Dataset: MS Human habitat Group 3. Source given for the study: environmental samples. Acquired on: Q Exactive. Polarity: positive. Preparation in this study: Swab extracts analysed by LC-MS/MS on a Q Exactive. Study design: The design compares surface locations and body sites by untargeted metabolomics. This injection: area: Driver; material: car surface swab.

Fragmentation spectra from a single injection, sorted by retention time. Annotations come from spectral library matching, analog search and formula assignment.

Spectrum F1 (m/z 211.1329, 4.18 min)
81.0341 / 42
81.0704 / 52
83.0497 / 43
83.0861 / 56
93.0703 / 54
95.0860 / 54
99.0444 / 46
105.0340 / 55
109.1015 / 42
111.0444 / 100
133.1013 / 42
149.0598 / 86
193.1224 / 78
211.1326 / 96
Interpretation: Composition C12H19O3+; not identified further.
Peak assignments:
  m/z 211.1326 C12H19O3+ precursor
  m/z 193.1224 C12H17O2+
  m/z 149.0598 C9H9O2+
  m/z 111.0444 C6H7O2+
  m/z 109.1015 C8H13+
  m/z 105.0340 C7H5O+
  m/z 99.0444 C5H7O2+
  m/z 95.0860 C7H11+
  m/z 93.0703 C7H9+
  m/z 83.0861 C6H11+
  m/z 83.0497 C5H7O+
  m/z 81.0704 C6H9+
  m/z 81.0341 C5H5O+

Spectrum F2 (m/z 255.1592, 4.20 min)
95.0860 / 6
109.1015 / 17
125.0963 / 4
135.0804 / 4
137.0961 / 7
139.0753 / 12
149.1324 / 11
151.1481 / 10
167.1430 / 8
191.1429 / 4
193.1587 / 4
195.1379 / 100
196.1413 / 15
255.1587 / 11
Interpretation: Composition C14H23O4+; not identified further.
Peak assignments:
  m/z 255.1587 C14H23O4+ precursor
  m/z 195.1379 C12H19O2+
  m/z 193.1587 C13H21O+
  m/z 191.1429 C13H19O+
  m/z 167.1430 C11H19O+
  m/z 151.1481 C11H19+
  m/z 149.1324 C11H17+
  m/z 139.0753 C8H11O2+
  m/z 137.0961 C9H13O+
  m/z 109.1015 C8H13+
  m/z 95.0860 C7H11+

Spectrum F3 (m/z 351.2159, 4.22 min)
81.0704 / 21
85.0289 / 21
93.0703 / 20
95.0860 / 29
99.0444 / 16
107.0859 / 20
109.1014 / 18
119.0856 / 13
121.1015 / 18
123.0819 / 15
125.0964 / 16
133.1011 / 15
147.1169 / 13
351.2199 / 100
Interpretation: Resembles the [M+H-H2O]+ spectrum of FA 18:3;O2 (m/z 293.2111); the precursor differs by +C2H2O2. Ion formula C20H31O5+. The link is tentative.
Peak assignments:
  m/z 351.2199 C20H31O5+ precursor
  m/z 147.1169 C11H15+
  m/z 121.1015 C9H13+
  m/z 119.0856 C9H11+
  m/z 109.1014 C8H13+
  m/z 107.0859 C8H11+
  m/z 95.0860 C7H11+
  m/z 93.0703 C7H9+
  m/z 81.0704 C6H9+

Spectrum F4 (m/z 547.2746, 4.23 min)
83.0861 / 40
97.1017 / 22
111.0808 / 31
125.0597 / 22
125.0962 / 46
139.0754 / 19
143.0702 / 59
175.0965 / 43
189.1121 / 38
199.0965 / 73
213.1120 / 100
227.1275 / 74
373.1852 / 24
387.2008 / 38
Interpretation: Best ion formula, uncertain: C26H43O12+. This ion alone may not settle the call.
Peak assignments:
  m/z 387.2008 C19H31O8+
  m/z 373.1852 C18H29O8+
  m/z 227.1275 C12H19O4+
  m/z 213.1120 C11H17O4+
  m/z 199.0965 C10H15O4+
  m/z 189.1121 C9H17O4+
  m/z 175.0965 C8H15O4+
  m/z 143.0702 C7H11O3+
  m/z 139.0754 C8H11O2+
  m/z 125.0597 C7H9O2+
  m/z 111.0808 C7H11O+
  m/z 97.1017 C7H13+
  m/z 83.0861 C6H11+

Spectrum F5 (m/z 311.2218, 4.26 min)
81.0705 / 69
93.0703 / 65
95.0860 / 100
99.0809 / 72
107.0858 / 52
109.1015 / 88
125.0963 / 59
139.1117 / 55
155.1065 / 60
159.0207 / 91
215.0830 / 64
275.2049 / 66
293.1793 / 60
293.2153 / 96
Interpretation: Composition C18H31O4+; not identified further.
Peak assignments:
  m/z 155.1065 C9H15O2+
  m/z 139.1117 C9H15O+
  m/z 109.1015 C8H13+
  m/z 107.0858 C8H11+
  m/z 99.0809 C6H11O+
  m/z 95.0860 C7H11+
  m/z 93.0703 C7H9+
  m/z 81.0705 C6H9+
Candidates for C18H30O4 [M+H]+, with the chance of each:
  Sterebin A, CC(=O)C=CC1C(C)(O)C(O)C(O)C2C(C)(C)CCCC21C 0.15
  not listed 0.85

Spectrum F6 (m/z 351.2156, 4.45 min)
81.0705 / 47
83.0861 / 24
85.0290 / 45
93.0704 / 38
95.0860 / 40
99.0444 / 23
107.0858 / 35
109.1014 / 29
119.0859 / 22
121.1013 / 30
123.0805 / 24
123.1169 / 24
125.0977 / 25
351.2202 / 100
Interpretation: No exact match. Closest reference: FA 18:3;O2 ([M+H-H2O]+ 293.2111), shifted by +58.0055 (+C2H2O2). That gives C20H31O5+. The scaffold is a hypothesis.
Peak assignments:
  m/z 351.2202 C20H31O5+ precursor
  m/z 123.1169 C9H15+
  m/z 121.1013 C9H13+
  m/z 119.0859 C9H11+
  m/z 109.1014 C8H13+
  m/z 107.0858 C8H11+
  m/z 95.0860 C7H11+
  m/z 93.0704 C7H9+
  m/z 83.0861 C6H11+
  m/z 81.0705 C6H9+

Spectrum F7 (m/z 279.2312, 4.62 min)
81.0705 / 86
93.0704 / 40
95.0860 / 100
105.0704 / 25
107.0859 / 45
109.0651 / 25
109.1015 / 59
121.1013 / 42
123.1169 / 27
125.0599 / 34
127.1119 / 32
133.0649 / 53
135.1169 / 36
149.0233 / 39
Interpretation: [M+H]+ of C18H30O2. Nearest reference: FA 18:3; the fit is partial.
Peak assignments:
  m/z 135.1169 C10H15+
  m/z 123.1169 C9H15+
  m/z 121.1013 C9H13+
  m/z 109.1015 C8H13+
  m/z 109.0651 C7H9O+
  m/z 107.0859 C8H11+
  m/z 105.0704 C8H9+
  m/z 95.0860 C7H11+
  m/z 93.0704 C7H9+
  m/z 81.0705 C6H9+

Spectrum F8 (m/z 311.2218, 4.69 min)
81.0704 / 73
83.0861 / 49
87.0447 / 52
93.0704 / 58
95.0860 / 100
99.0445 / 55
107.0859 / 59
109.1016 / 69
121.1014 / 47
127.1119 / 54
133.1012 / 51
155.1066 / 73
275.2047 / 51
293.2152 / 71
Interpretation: Composition C18H31O4+; not identified further.
Peak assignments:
  m/z 155.1066 C9H15O2+
  m/z 127.1119 C8H15O+
  m/z 121.1014 C9H13+
  m/z 109.1016 C8H13+
  m/z 107.0859 C8H11+
  m/z 99.0445 C5H7O2+
  m/z 95.0860 C7H11+
  m/z 93.0704 C7H9+
  m/z 87.0447 C4H7O2+
  m/z 83.0861 C6H11+
  m/z 81.0704 C6H9+

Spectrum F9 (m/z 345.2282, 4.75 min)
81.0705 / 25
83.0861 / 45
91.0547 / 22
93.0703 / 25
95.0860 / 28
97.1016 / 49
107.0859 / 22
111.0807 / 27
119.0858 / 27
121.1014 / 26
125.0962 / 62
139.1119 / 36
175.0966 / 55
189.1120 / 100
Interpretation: C18H33O6+; most likely C18H32O6 as [M+H]+. No structure assigned.
Peak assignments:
  m/z 189.1120 C9H17O4+
  m/z 175.0966 C8H15O4+
  m/z 139.1119 C9H15O+
  m/z 121.1014 C9H13+
  m/z 119.0858 C9H11+
  m/z 111.0807 C7H11O+
  m/z 107.0859 C8H11+
  m/z 97.1016 C7H13+
  m/z 95.0860 C7H11+
  m/z 93.0703 C7H9+
  m/z 91.0547 C7H7+
  m/z 83.0861 C6H11+
  m/z 81.0705 C6H9+
Candidates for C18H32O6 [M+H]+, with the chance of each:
  O=C(O)CCCCCCCCCOC(=O)CCCCCCC(=O)O (in silico) 0.10
  not listed 0.90

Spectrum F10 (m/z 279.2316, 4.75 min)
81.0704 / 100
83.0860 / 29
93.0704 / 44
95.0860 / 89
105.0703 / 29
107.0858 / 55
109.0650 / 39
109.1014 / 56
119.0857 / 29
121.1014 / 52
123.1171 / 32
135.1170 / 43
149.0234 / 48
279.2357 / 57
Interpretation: Tentative: FA 18:3 (C18H30O2, [M+H]+). The chain is known only by its carbons and double bonds.
Peak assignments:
  m/z 135.1170 C10H15+
  m/z 123.1171 C9H15+
  m/z 121.1014 C9H13+
  m/z 119.0857 C9H11+
  m/z 109.1014 C8H13+
  m/z 109.0650 C7H9O+
  m/z 107.0858 C8H11+
  m/z 105.0703 C8H9+
  m/z 95.0860 C7H11+
  m/z 93.0704 C7H9+
  m/z 83.0860 C6H11+
  m/z 81.0704 C6H9+

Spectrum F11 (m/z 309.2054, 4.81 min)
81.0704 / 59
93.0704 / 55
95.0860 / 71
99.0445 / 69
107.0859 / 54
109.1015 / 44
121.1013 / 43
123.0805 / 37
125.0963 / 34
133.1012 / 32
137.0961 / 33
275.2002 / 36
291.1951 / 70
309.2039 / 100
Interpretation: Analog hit: FA 18:3;O2 | [M+H-H2O]+ | delta +15.9949 | +O. That gives C18H29O4+. Probably an extra oxygen (hydroxylated or oxidized form); the site is not known. Treat the relationship as a lead only.
Peak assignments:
  m/z 309.2039 C18H29O4+ precursor
  m/z 291.1951 C18H27O3+
  m/z 137.0961 C9H13O+
  m/z 121.1013 C9H13+
  m/z 109.1015 C8H13+
  m/z 107.0859 C8H11+
  m/z 99.0445 C5H7O2+
  m/z 95.0860 C7H11+
  m/z 93.0704 C7H9+
  m/z 81.0704 C6H9+

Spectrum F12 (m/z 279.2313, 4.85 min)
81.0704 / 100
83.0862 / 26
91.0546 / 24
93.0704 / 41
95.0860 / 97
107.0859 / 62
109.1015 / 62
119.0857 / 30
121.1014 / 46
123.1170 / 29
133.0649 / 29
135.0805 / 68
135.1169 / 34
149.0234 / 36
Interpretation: [M+H]+ of FA 18:3, C18H30O2; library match, given at the level the spectrum supports.
Peak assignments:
  m/z 135.1169 C10H15+
  m/z 123.1170 C9H15+
  m/z 121.1014 C9H13+
  m/z 119.0857 C9H11+
  m/z 109.1015 C8H13+
  m/z 107.0859 C8H11+
  m/z 95.0860 C7H11+
  m/z 93.0704 C7H9+
  m/z 91.0546 C7H7+
  m/z 83.0862 C6H11+
  m/z 81.0704 C6H9+
